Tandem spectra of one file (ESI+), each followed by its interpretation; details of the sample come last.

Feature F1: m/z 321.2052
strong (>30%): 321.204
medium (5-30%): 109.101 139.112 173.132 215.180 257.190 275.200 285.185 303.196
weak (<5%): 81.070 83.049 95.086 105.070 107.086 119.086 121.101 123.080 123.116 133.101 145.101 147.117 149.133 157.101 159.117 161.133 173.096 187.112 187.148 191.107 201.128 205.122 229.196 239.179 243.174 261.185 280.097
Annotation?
Unassigned. Elutes at 9.7 min.

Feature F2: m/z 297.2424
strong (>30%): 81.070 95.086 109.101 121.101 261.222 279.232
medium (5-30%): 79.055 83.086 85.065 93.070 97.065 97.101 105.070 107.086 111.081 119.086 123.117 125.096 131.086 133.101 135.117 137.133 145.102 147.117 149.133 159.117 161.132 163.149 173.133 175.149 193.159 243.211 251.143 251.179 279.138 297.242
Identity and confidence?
Composition C18H33O3+; not identified further. Estimated probability 1.00. Elutes at 9.7 min.
Assigned peaks: m/z 79.055 C6H7+; m/z 81.070 C6H9+; m/z 83.086 C6H11+; m/z 85.065 C5H9O+; m/z 93.070 C7H9+; m/z 95.086 C7H11+; m/z 97.065 C6H9O+; m/z 97.101 C7H13+; m/z 105.070 C8H9+ loss of C10H24O3; m/z 107.086 C8H11+ loss of C10H22O3; m/z 109.101 C8H13+ loss of C10H20O3; m/z 111.081 C7H11O+ loss of C11H22O2; m/z 119.086 C9H11+ loss of C9H22O3; m/z 121.101 C9H13+ loss of C9H20O3; m/z 123.117 C9H15+ loss of C9H18O3; m/z 125.096 C8H13O+ loss of C10H20O2; m/z 131.086 C10H11+ loss of C8H22O3; m/z 133.101 C10H13+ loss of C8H20O3; m/z 135.117 C10H15+ loss of C8H18O3; m/z 137.133 C10H17+ loss of C8H16O3; m/z 145.102 C11H13+ loss of C7H20O3; m/z 147.117 C11H15+ loss of C7H18O3; m/z 149.133 C11H17+ loss of C7H16O3; m/z 159.117 C12H15+ loss of C6H18O3; m/z 161.132 C12H17+ loss of C6H16O3; m/z 163.149 C12H19+ loss of C6H14O3; m/z 193.159 C13H21O+ loss of C5H12O2; m/z 243.211 C18H27+ loss of 3 H2O; m/z 261.222 C18H29O+ loss of 2 H2O; m/z 279.232 C18H31O2+ loss of H2O; m/z 297.242 C18H33O3+ (precursor)

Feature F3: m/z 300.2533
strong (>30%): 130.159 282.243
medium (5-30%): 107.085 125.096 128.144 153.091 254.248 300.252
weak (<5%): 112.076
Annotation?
Likely formula C17H33NO3 ([M+H]+, ion C17H34NO3+). Likely class: Fatty Acyls. Estimated probability 0.98. Elutes at 9.8 min.
Structure candidates for C17H33NO3 [M+H]+, most likely first: 9-(octylamino)-9-oxononanoic acid, CCCCCCCCNC(=O)CCCCCCCC(=O)O, p=0.30; CCCCN(CCCC)C(=O)CCCCCCCC(=O)O (in silico), p=0.09; something else, p=0.61
Assigned peaks: m/z 107.085 C8H11+ loss of C9H23NO3; m/z 112.076 C6H10NO+ loss of C11H24O2; m/z 125.096 C8H13O+ loss of C9H21NO2; m/z 128.144 C8H18N+ loss of C9H16O3; m/z 130.159 C8H20N+ loss of C9H14O3; m/z 153.091 C9H13O2+ loss of C8H21NO; m/z 254.248 C16H32NO+ loss of CH2O2; m/z 282.243 C17H32NO2+ loss of H2O; m/z 300.252 C17H34NO3+ (precursor)

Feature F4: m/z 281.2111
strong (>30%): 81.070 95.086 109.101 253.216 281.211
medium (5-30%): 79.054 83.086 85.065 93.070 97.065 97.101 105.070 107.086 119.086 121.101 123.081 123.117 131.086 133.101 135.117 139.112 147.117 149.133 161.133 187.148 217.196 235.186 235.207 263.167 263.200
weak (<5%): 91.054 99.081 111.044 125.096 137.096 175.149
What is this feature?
Composition C17H29O3+; not identified further. Estimated probability 1.00. Elutes at 9.7 min.
Assigned peaks: m/z 79.054 C6H7+; m/z 81.070 C6H9+; m/z 83.086 C6H11+ loss of C11H18O3; m/z 85.065 C5H9O+ loss of C12H20O2; m/z 91.054 C7H7+ loss of C10H22O3; m/z 93.070 C7H9+ loss of C10H20O3; m/z 95.086 C7H11+ loss of C10H18O3; m/z 97.065 C6H9O+ loss of C11H20O2; m/z 97.101 C7H13+ loss of C10H16O3; m/z 99.081 C6H11O+ loss of C11H18O2; m/z 105.070 C8H9+ loss of C9H20O3; m/z 107.086 C8H11+ loss of C9H18O3; m/z 109.101 C8H13+ loss of C9H16O3; m/z 111.044 C6H7O2+ loss of C11H22O; m/z 119.086 C9H11+ loss of C8H18O3; m/z 121.101 C9H13+ loss of C8H16O3; m/z 123.081 C8H11O+ loss of C9H18O2; m/z 123.117 C9H15+ loss of C8H14O3; m/z 125.096 C8H13O+ loss of C9H16O2; m/z 131.086 C10H11+ loss of C7H18O3; m/z 133.101 C10H13+ loss of C7H16O3; m/z 135.117 C10H15+ loss of C7H14O3; m/z 137.096 C9H13O+ loss of C8H16O2; m/z 139.112 C9H15O+ loss of C8H14O2; m/z 147.117 C11H15+ loss of C6H14O3; m/z 149.133 C11H17+ loss of C6H12O3; m/z 161.133 C12H17+ loss of C5H12O3; m/z 175.149 C13H19+ loss of C4H10O3; m/z 187.148 C14H19+ loss of C3H10O3; m/z 217.196 C16H25+ loss of CH2O2 + H2O; m/z 253.216 C16H29O2+ loss of CO; m/z 263.200 C17H27O2+ loss of H2O; m/z 281.211 C17H29O3+ (precursor)

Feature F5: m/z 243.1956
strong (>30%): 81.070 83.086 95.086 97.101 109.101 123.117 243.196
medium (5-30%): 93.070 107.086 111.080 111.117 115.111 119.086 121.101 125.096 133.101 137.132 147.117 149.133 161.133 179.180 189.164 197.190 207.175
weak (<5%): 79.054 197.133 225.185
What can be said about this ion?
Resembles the [M+H-H2O]+ spectrum of Brassylic acid (O=C(O)CCCCCCCCCCCC(=O)O, m/z 227.1642); the precursor differs by +CH4. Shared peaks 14, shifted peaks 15. Ion formula C14H27O3+. The scaffold is a hypothesis. Elutes at 9.7 min.
Assigned peaks: m/z 79.054 C6H7+ loss of C8H20O3; m/z 81.070 C6H9+ loss of C8H18O3; m/z 83.086 C6H11+ loss of C8H16O3; m/z 93.070 C7H9+ loss of C7H18O3; m/z 95.086 C7H11+ loss of C7H16O3; m/z 97.101 C7H13+ loss of C7H14O3; m/z 107.086 C8H11+ loss of C6H16O3; m/z 109.101 C8H13+ loss of C6H14O3; m/z 111.080 C7H11O+ loss of C7H16O2; m/z 111.117 C8H15+ loss of C6H12O3; m/z 115.111 C7H15O+ loss of C7H12O2; m/z 119.086 C9H11+ loss of C5H16O3; m/z 121.101 C9H13+ loss of C5H14O3; m/z 123.117 C9H15+ loss of C5H12O3; m/z 125.096 C8H13O+ loss of C6H14O2; m/z 133.101 C10H13+ loss of C4H14O3; m/z 137.132 C10H17+ loss of C4H10O3; m/z 147.117 C11H15+ loss of C3H12O3; m/z 149.133 C11H17+ loss of C3H10O3; m/z 161.133 C12H17+ loss of C2H10O3; m/z 179.180 C13H23+ loss of CH2O2 + H2O; m/z 189.164 C14H21+ loss of 3 H2O; m/z 197.190 C13H25O+ loss of CH2O2; m/z 207.175 C14H23O+ loss of 2 H2O; m/z 225.185 C14H25O2+ loss of H2O; m/z 243.196 C14H27O3+ (precursor)

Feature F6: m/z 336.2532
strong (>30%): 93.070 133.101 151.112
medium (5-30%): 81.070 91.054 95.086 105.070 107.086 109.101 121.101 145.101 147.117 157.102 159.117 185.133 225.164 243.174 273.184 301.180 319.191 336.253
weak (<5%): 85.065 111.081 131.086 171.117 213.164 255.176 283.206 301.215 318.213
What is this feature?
Likely formula C20H30O3 ([M+NH4]+, ion C20H34NO3+). Estimated probability 0.92. Elutes at 9.8 min.
Assigned peaks: m/z 81.070 C6H9+; m/z 85.065 C5H9O+; m/z 91.054 C7H7+; m/z 93.070 C7H9+; m/z 95.086 C7H11+; m/z 105.070 C8H9+; m/z 107.086 C8H11+; m/z 109.101 C8H13+; m/z 111.081 C7H11O+; m/z 121.101 C9H13+; m/z 131.086 C10H11+; m/z 133.101 C10H13+; m/z 145.101 C11H13+ loss of C9H21NO3; m/z 147.117 C11H15+ loss of C9H19NO3; m/z 151.112 C10H15O+ loss of C10H19NO2; m/z 157.102 C12H13+ loss of C8H21NO3; m/z 159.117 C12H15+ loss of C8H19NO3; m/z 171.117 C13H15+ loss of C7H19NO3; m/z 225.164 C17H21+ loss of C3H13NO3; m/z 243.174 C17H23O+ loss of C3H11NO2; m/z 273.184 C18H25O2+ loss of C2H9NO; m/z 283.206 C20H27O+ loss of 2 H2O + NH3; m/z 336.253 C20H34NO3+ (precursor)

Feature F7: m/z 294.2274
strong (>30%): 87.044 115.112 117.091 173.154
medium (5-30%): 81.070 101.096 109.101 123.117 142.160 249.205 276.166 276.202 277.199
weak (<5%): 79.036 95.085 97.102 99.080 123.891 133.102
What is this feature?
Composition C14H32NO5+; not identified further. Estimated probability 0.99. Elutes at 9.8 min.
Assigned peaks: m/z 81.070 C6H9+; m/z 87.044 C4H7O2+; m/z 95.085 C7H11+ loss of C7H21NO5; m/z 97.102 C7H13+ loss of C7H19NO5; m/z 99.080 C6H11O+ loss of C8H21NO4; m/z 101.096 C6H13O+ loss of C8H19NO4; m/z 109.101 C8H13+ loss of C6H19NO5; m/z 115.112 C7H15O+ loss of C7H17NO4; m/z 117.091 C6H13O2+ loss of C8H19NO3; m/z 123.117 C9H15+ loss of C5H17NO5; m/z 133.102 C10H13+ loss of C4H19NO5; m/z 173.154 C10H21O2+ loss of C4H11NO3

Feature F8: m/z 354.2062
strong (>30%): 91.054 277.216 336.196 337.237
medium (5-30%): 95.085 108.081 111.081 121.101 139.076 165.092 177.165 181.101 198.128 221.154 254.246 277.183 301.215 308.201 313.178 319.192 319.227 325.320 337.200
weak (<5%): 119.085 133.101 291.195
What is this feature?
Composition C22H28NO3+; not identified further. Estimated probability 0.98. Elutes at 9.7 min.
Assigned peaks: m/z 91.054 C7H7+; m/z 95.085 C7H11+; m/z 108.081 C7H10N+; m/z 111.081 C7H11O+; m/z 119.085 C9H11+; m/z 121.101 C9H13+; m/z 133.101 C10H13+; m/z 139.076 C8H11O2+; m/z 165.092 C10H13O2+ loss of C12H15NO; m/z 177.165 C13H21+ loss of C9H7NO3; m/z 181.101 C14H13+ loss of C8H15NO3; m/z 198.128 C14H16N+ loss of C8H12O3; m/z 221.154 C14H21O2+ loss of C8H7NO; m/z 308.201 C21H26NO+ loss of CH2O2; m/z 336.196 C22H26NO2+ loss of H2O

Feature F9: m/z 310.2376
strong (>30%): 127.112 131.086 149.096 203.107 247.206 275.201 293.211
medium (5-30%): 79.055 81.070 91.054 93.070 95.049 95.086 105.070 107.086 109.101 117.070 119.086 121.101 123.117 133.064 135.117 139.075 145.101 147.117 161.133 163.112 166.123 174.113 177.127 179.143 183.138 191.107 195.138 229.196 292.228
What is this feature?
Composition C18H32NO3+; not identified further. Estimated probability 1.00. Elutes at 9.9 min.
Assigned peaks: m/z 79.055 C6H7+; m/z 81.070 C6H9+; m/z 91.054 C7H7+; m/z 93.070 C7H9+; m/z 95.049 C6H7O+; m/z 95.086 C7H11+; m/z 105.070 C8H9+; m/z 107.086 C8H11+; m/z 109.101 C8H13+; m/z 117.070 C9H9+ loss of C9H23NO3; m/z 119.086 C9H11+ loss of C9H21NO3; m/z 121.101 C9H13+ loss of C9H19NO3; m/z 123.117 C9H15+ loss of C9H17NO3; m/z 127.112 C8H15O+ loss of C10H17NO2; m/z 131.086 C10H11+ loss of C8H21NO3; m/z 133.064 C9H9O+ loss of C9H23NO2; m/z 135.117 C10H15+ loss of C8H17NO3; m/z 139.075 C8H11O2+ loss of C10H21NO; m/z 145.101 C11H13+ loss of C7H19NO3; m/z 147.117 C11H15+ loss of C7H17NO3; m/z 149.096 C10H13O+ loss of C8H19NO2; m/z 161.133 C12H17+ loss of C6H15NO3; m/z 163.112 C11H15O+ loss of C7H17NO2; m/z 166.123 C10H16NO+ loss of C8H16O2; m/z 174.113 C8H16NO3+ loss of C10H16; m/z 177.127 C12H17O+ loss of C6H15NO2; m/z 179.143 C12H19O+ loss of C6H13NO2; m/z 183.138 C11H19O2+ loss of C7H13NO; m/z 195.138 C12H19O2+ loss of C6H13NO; m/z 247.206 C17H27O+ loss of CH5NO2; m/z 275.201 C18H27O2+ loss of H2O + NH3; m/z 292.228 C18H30NO2+ loss of H2O; m/z 293.211 C18H29O3+ loss of NH3

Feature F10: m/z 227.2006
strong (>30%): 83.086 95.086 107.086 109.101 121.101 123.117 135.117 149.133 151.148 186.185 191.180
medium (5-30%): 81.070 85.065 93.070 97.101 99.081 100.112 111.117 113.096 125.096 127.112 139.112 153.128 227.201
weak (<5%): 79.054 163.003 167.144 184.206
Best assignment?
Composition C14H27O2+; not identified further. Estimated probability 1.00. Elutes at 9.7 min.
Assigned peaks: m/z 79.054 C6H7+ loss of C8H20O2; m/z 81.070 C6H9+ loss of C8H18O2; m/z 83.086 C6H11+ loss of C8H16O2; m/z 85.065 C5H9O+ loss of C9H18O; m/z 93.070 C7H9+ loss of C7H18O2; m/z 95.086 C7H11+ loss of C7H16O2; m/z 97.101 C7H13+ loss of C7H14O2; m/z 99.081 C6H11O+ loss of C8H16O; m/z 107.086 C8H11+ loss of C6H16O2; m/z 109.101 C8H13+ loss of C6H14O2; m/z 111.117 C8H15+ loss of C6H12O2; m/z 113.096 C7H13O+ loss of C7H14O; m/z 121.101 C9H13+ loss of C5H14O2; m/z 123.117 C9H15+ loss of C5H12O2; m/z 125.096 C8H13O+ loss of C6H14O; m/z 127.112 C8H15O+ loss of C6H12O; m/z 139.112 C9H15O+ loss of C5H12O; m/z 149.133 C11H17+ loss of C3H10O2; m/z 151.148 C11H19+ loss of C3H8O2; m/z 153.128 C10H17O+ loss of C4H10O; m/z 167.144 C11H19O+ loss of C3H8O; m/z 191.180 C14H23+ loss of 2 H2O; m/z 227.201 C14H27O2+ (precursor)

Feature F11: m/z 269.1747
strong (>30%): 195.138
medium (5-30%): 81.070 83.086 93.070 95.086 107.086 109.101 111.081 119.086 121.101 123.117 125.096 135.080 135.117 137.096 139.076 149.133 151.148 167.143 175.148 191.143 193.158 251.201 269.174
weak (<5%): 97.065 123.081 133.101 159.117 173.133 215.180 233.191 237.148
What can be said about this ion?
Likely formula C15H24O4 ([M+H]+, ion C15H25O4+). Estimated probability 0.90. Elutes at 9.8 min.
Assigned peaks: m/z 81.070 C6H9+ loss of C9H16O4; m/z 83.086 C6H11+ loss of C9H14O4; m/z 93.070 C7H9+ loss of C8H16O4; m/z 95.086 C7H11+ loss of C8H14O4; m/z 97.065 C6H9O+ loss of C9H16O3; m/z 107.086 C8H11+ loss of C7H14O4; m/z 109.101 C8H13+ loss of C7H12O4; m/z 111.081 C7H11O+ loss of C8H14O3; m/z 119.086 C9H11+ loss of C6H14O4; m/z 121.101 C9H13+ loss of C6H12O4; m/z 123.081 C8H11O+ loss of C7H14O3; m/z 123.117 C9H15+ loss of C6H10O4; m/z 125.096 C8H13O+ loss of C7H12O3; m/z 133.101 C10H13+ loss of C5H12O4; m/z 135.080 C9H11O+ loss of C6H14O3; m/z 135.117 C10H15+ loss of C5H10O4; m/z 137.096 C9H13O+ loss of C6H12O3; m/z 139.076 C8H11O2+ loss of C7H14O2; m/z 149.133 C11H17+ loss of C4H8O4; m/z 151.148 C11H19+ loss of C4H6O4; m/z 159.117 C12H15+ loss of C3H10O4; m/z 167.143 C11H19O+ loss of C4H6O3; m/z 173.133 C13H17+ loss of C2H8O4; m/z 175.148 C13H19+ loss of C2H6O4; m/z 191.143 C13H19O+ loss of C2H6O3; m/z 193.158 C13H21O+ loss of C2H4O3; m/z 195.138 C12H19O2+ loss of C3H6O2; m/z 237.148 C14H21O3+ loss of CH4O; m/z 269.174 C15H25O4+ (precursor)

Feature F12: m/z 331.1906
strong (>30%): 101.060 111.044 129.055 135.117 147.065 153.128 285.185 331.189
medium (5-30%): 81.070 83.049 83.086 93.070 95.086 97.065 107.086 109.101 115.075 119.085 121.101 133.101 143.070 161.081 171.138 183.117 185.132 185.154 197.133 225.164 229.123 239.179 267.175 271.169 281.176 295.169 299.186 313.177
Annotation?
Composition C20H27O4+; not identified further. Estimated probability 1.00. Elutes at 9.8 min.
Assigned peaks: m/z 81.070 C6H9+; m/z 83.049 C5H7O+; m/z 83.086 C6H11+; m/z 93.070 C7H9+; m/z 95.086 C7H11+; m/z 97.065 C6H9O+; m/z 101.060 C5H9O2+; m/z 107.086 C8H11+; m/z 109.101 C8H13+; m/z 111.044 C6H7O2+; m/z 115.075 C6H11O2+; m/z 119.085 C9H11+; m/z 121.101 C9H13+; m/z 129.055 C6H9O3+; m/z 133.101 C10H13+ loss of C10H14O4; m/z 135.117 C10H15+ loss of C10H12O4; m/z 143.070 C7H11O3+ loss of C13H16O; m/z 147.065 C6H11O4+ loss of C14H16; m/z 153.128 C10H17O+ loss of C10H10O3; m/z 161.081 C7H13O4+ loss of C13H14; m/z 171.138 C10H19O2+ loss of C10H8O2; m/z 183.117 C14H15+ loss of C6H12O4; m/z 185.132 C14H17+ loss of C6H10O4; m/z 185.154 C11H21O2+ loss of C9H6O2; m/z 197.133 C15H17+ loss of C5H10O4; m/z 225.164 C17H21+ loss of C3H6O4; m/z 229.123 C15H17O2+ loss of C5H10O2; m/z 239.179 C18H23+ loss of C2H4O4; m/z 267.175 C19H23O+ loss of CH2O2 + H2O; m/z 271.169 C18H23O2+ loss of C2H4O2; m/z 285.185 C19H25O2+ loss of CH2O2; m/z 295.169 C20H23O2+ loss of 2 H2O; m/z 331.189 C20H27O4+ (precursor)

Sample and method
Source given for the study: environmental samples
Mass spectrometer: Q Exactive
Preparation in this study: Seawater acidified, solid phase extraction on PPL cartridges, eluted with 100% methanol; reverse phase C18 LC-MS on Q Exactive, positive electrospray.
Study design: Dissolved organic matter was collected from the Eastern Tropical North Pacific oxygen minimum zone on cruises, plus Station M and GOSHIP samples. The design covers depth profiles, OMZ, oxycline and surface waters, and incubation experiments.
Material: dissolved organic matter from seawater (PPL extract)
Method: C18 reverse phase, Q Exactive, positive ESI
Extract: solid phase extraction (PPL), methanol
Title: Lab ETNP 2017 and 2018
Tags: DOM, marine metabolomes
